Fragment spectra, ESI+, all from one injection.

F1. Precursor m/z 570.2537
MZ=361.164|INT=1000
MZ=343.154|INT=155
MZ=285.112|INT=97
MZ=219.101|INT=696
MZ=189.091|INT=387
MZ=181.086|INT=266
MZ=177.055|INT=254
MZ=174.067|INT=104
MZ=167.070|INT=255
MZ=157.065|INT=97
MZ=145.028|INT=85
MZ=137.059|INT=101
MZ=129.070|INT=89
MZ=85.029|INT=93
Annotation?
Ion formula C27H40NO12+; adduct and structure open. Energy setting: 27.5.
Peaks: 85.029 = C4H5O2+ | 129.070 = C10H9+ | 137.059 = C8H9O2+ | 145.028 = C9H5O2+ | 157.065 = C11H9O+ | 167.070 = C9H11O3+ | 174.067 = C11H10O2+• | 177.055 = C10H9O3+ | 181.086 = C10H13O3+ | 189.091 = C12H13O2+ | 219.101 = C13H15O3+ | 285.112 = C17H17O4+ | 343.154 = C20H23O5+ | 361.164 = C20H25O6+

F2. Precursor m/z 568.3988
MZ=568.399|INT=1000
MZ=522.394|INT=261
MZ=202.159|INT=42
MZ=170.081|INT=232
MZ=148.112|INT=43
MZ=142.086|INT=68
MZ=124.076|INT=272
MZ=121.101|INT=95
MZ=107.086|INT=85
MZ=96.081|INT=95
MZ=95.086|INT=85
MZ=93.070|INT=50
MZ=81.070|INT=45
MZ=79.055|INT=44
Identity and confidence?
Ion formula probably C35H54NO5+. Energy setting: 27.5.
Peaks: 79.055 = C6H7+ | 81.070 = C6H9+ | 93.070 = C7H9+ | 95.086 = C7H11+ | 96.081 = C6H10N+ | 107.086 = C8H11+ | 121.101 = C9H13+ | 124.076 = C7H10NO+ | 142.086 = C7H12NO2+ | 148.112 = C10H14N+ | 170.081 = C8H12NO3+ | 202.159 = C14H20N+ | 522.394 = C34H52NO3+ (loss of CH2O2) | 568.399 = C35H54NO5+ (precursor)

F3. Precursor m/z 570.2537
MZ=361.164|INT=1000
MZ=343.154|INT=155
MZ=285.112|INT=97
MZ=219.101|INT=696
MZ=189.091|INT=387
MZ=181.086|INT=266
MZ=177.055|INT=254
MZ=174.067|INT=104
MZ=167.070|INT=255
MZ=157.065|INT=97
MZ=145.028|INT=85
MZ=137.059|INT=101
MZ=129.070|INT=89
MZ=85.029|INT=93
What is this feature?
Ion formula C27H40NO12+; adduct and structure open. Energy setting: 27.5.
Peaks: 85.029 = C4H5O2+ | 129.070 = C10H9+ | 137.059 = C8H9O2+ | 145.028 = C9H5O2+ | 157.065 = C11H9O+ | 167.070 = C9H11O3+ | 174.067 = C11H10O2+• | 177.055 = C10H9O3+ | 181.086 = C10H13O3+ | 189.091 = C12H13O2+ | 219.101 = C13H15O3+ | 285.112 = C17H17O4+ | 343.154 = C20H23O5+ | 361.164 = C20H25O6+

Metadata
Species named by the depositors: Ziziphus jujuba
Instrument: Q Exactive
Title: Reference metabolome of Ziziphus jujuba, several tissues, redundant spectra removed
